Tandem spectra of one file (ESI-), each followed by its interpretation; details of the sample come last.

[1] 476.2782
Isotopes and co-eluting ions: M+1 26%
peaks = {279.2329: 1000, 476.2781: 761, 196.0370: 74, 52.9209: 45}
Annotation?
Fragments are those of a lysophosphatidylethanolamine. Mass fits LPE 18:2, C23H44NO7P, as [M-H]-. Elutes at 2.7 min. CE 21.5.
Annotated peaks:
  476.2781 precursor
  279.2329 C18H31O2-

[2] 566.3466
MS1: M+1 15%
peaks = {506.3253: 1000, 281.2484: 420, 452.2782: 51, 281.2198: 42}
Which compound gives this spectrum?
lysophosphatidylcholine; LPC 18:1; C26H52NO7P; [M+HCOO]-. Elutes at 3.2 min. CE 21.5.
Annotated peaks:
  506.3253 C25H49NO7P- (C2H4O2 lost)
  452.2782 C21H43NO7P-
  281.2484 C18H33O2-

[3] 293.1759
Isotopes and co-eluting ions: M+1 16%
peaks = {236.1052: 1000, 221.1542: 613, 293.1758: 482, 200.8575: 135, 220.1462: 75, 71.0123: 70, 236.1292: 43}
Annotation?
Ion formula C17H25O4-; adduct and structure open. Elutes at 3.9 min. CE 21.5.
Annotated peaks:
  293.1758 precursor
  236.1052 C13H16O4-•
  221.1542 C14H21O2- (C3H4O2 lost)

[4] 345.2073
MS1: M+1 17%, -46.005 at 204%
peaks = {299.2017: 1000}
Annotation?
Ion formula C21H29O4-; adduct and structure open. Elutes at 3.4 min. CE 21.5.
Annotated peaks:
  299.2017 C20H27O2- (CH2O2 lost)

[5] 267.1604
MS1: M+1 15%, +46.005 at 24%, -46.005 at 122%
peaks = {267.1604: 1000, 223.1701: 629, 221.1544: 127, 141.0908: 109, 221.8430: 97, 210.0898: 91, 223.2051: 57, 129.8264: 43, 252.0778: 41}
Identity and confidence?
Ion formula C15H23O4-; adduct and structure open. Elutes at 2.1 min. CE 21.5.
Annotated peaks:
  267.1604 precursor
  223.1701 C14H23O2- (CO2 lost)
  221.1544 C14H21O2- (CH2O2 lost)
  210.0898 C11H14O4-•

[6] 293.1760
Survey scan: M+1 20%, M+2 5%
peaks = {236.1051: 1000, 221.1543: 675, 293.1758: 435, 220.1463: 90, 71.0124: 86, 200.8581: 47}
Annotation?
Ion formula C17H25O4-; adduct and structure open. Elutes at 3.1 min. CE 21.5.
Annotated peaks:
  293.1758 precursor
  236.1051 C13H16O4-•
  221.1543 C14H21O2- (C3H4O2 lost)

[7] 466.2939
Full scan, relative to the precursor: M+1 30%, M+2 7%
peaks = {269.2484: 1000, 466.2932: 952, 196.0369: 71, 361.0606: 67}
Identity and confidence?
Fragments are those of a lysophosphatidylethanolamine. Mass fits LPE 17:0, C22H46NO7P, as [M-H]-. Elutes at 4.0 min. CE 21.5.
Annotated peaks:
  466.2932 precursor
  269.2484 C17H33O2-

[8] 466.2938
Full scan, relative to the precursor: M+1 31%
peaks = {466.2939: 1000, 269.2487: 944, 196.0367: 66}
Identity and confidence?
Fragments are those of a lysophosphatidylethanolamine. Mass fits LPE 17:0, C22H46NO7P, as [M-H]-. Elutes at 3.4 min. CE 21.5.
Annotated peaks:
  466.2939 precursor
  269.2487 C17H33O2-

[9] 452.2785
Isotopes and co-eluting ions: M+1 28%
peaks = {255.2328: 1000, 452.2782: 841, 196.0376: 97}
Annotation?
Fragments are those of a lysophosphatidylethanolamine. Mass fits LPE 16:0, C21H44NO7P, as [M-H]-. Elutes at 2.8 min. CE 21.5.
Annotated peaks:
  452.2782 precursor
  255.2328 C16H31O2-
  196.0376 C5H11NO5P-

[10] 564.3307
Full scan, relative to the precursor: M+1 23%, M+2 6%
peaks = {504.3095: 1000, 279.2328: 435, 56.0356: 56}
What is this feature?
Level 3: LPC 18:2 | C26H50NO7P | [M+HCOO]-. Elutes at 2.4 min. CE 21.5.
Annotated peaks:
  504.3095 C25H47NO7P- (C2H4O2 lost)
  279.2328 C18H31O2-

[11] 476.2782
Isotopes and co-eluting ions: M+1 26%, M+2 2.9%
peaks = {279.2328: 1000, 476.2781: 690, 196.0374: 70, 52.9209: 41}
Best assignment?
Likely formula C23H44NO7P ([M-H]-, ion C23H43NO7P-). Class: Glycerophospholipids. Elutes at 2.5 min. CE 21.5.
Annotated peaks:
  476.2781 precursor
  279.2328 C18H31O2-
  196.0374 C5H11NO5P-

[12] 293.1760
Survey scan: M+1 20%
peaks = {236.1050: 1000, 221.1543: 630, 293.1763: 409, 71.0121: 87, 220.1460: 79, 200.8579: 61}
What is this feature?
Ion formula C17H25O4-; adduct and structure open. Elutes at 3.5 min. CE 21.5.
Annotated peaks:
  293.1763 precursor
  236.1050 C13H16O4-•
  221.1543 C14H21O2- (C3H4O2 lost)

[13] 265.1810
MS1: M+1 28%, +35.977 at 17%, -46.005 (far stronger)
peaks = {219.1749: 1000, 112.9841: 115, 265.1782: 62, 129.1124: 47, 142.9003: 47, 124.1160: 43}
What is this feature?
Ion formula C16H25O3-; adduct and structure open. Elutes at 3.4 min. CE 21.5.
Annotated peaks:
  265.1782 precursor
  219.1749 C15H23O- (CH2O2 lost)

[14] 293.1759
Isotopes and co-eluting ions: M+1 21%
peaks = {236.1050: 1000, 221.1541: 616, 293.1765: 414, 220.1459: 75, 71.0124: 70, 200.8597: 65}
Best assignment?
Likely formula C17H26O4 ([M-H]-, ion C17H25O4-). Elutes at 2.6 min. CE 21.5.
Ranked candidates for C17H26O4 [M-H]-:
  0.37 CC(C)(C)C1=CC(O)(CCC(=O)O)C=C(C(C)(C)C)C1=O
  0.04 CCOC(=O)C1=CC(O)(C(C)(C)C)C(=O)C(C(C)(C)C)=C1
  0.04 (3,5-ditert-butyl-4-hydroxyphenyl) 3-hydroxypropanoate, CC(C)(C)c1cc(OC(=O)CCO)cc(C(C)(C)C)c1O
  0.55 something else
Annotated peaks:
  293.1765 precursor
  236.1050 C13H16O4-•
  221.1541 C14H21O2- (C3H4O2 lost)

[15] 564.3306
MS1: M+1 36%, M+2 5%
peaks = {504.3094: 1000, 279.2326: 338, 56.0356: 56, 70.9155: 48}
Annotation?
LPC 18:2, C26H50NO7P, [M+HCOO]-; lysophosphatidylcholine by its class-specific fragments. Elutes at 2.6 min. CE 21.5.
Annotated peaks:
  504.3094 C25H47NO7P- (C2H4O2 lost)
  279.2326 C18H31O2-

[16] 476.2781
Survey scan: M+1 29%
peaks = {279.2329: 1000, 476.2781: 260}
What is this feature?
Likely formula C23H44NO7P ([M-H]-, ion C23H43NO7P-). Class: Glycerophospholipids. Elutes at 2.1 min. CE 21.5.
Annotated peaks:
  476.2781 precursor
  279.2329 C18H31O2-

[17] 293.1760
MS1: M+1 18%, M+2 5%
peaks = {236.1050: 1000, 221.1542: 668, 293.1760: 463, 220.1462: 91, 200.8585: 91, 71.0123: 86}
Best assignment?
Likely formula C17H26O4 ([M-H]-, ion C17H25O4-). Elutes at 3.7 min. CE 21.5.
Ranked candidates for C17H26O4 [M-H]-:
  0.37 CC(C)(C)C1=CC(O)(CCC(=O)O)C=C(C(C)(C)C)C1=O
  0.04 CCOC(=O)C1=CC(O)(C(C)(C)C)C(=O)C(C(C)(C)C)=C1
  0.04 (3,5-ditert-butyl-4-hydroxyphenyl) 3-hydroxypropanoate, CC(C)(C)c1cc(OC(=O)CCO)cc(C(C)(C)C)c1O
  0.55 something else
Annotated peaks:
  293.1760 precursor
  236.1050 C13H16O4-•
  221.1542 C14H21O2- (C3H4O2 lost)

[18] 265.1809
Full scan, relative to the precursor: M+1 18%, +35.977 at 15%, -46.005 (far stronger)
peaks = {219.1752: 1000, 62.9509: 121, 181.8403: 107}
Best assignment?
Ion formula C16H25O3-; adduct and structure open. Elutes at 3.8 min. CE 21.5.
Annotated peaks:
  219.1752 C15H23O- (CH2O2 lost)

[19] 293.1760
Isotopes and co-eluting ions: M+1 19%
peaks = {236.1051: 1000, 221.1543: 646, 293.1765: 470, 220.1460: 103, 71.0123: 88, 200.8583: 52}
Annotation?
Likely formula C17H26O4 ([M-H]-, ion C17H25O4-). Elutes at 2.8 min. CE 21.5.
Ranked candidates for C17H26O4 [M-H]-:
  0.37 CC(C)(C)C1=CC(O)(CCC(=O)O)C=C(C(C)(C)C)C1=O
  0.04 CCOC(=O)C1=CC(O)(C(C)(C)C)C(=O)C(C(C)(C)C)=C1
  0.04 (3,5-ditert-butyl-4-hydroxyphenyl) 3-hydroxypropanoate, CC(C)(C)c1cc(OC(=O)CCO)cc(C(C)(C)C)c1O
  0.55 something else
Annotated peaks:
  293.1765 precursor
  236.1051 C13H16O4-•
  221.1543 C14H21O2- (C3H4O2 lost)
  220.1460 C14H20O2-•

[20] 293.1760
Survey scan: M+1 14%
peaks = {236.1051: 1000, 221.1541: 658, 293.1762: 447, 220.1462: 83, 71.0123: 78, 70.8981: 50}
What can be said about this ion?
Ion formula C17H25O4-; adduct and structure open. Elutes at 3.3 min. CE 21.5.
Annotated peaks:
  293.1762 precursor
  236.1051 C13H16O4-•
  221.1541 C14H21O2- (C3H4O2 lost)

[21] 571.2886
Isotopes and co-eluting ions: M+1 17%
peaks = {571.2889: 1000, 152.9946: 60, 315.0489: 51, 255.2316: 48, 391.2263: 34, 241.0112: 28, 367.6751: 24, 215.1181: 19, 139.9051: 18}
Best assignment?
Lipid: LPI 16:0 (C25H49O12P, [M-H]-). Elutes at 2.3 min. CE 21.5.
Annotated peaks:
  571.2889 precursor
  391.2263 C19H36O6P-
  315.0489 C9H16O10P-
  241.0112 C6H10O8P-

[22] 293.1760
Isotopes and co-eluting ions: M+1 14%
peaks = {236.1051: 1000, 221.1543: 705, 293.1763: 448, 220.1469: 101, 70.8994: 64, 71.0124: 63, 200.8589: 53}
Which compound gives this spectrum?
Ion formula C17H25O4-; adduct and structure open. Elutes at 3.0 min. CE 21.5.
Annotated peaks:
  293.1763 precursor
  236.1051 C13H16O4-•
  221.1543 C14H21O2- (C3H4O2 lost)
  220.1469 C14H20O2-•

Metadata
Sample origin: Solanum lycopersicum
Mass spectrometer: Thermo Q Exactive Plus Orbitrap
Material: roots
Strain: Moneymaker
Treatment: hypoxia (48 h waterlogging)
Extract: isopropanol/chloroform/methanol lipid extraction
Method: C30 reversed phase, negative mode
Run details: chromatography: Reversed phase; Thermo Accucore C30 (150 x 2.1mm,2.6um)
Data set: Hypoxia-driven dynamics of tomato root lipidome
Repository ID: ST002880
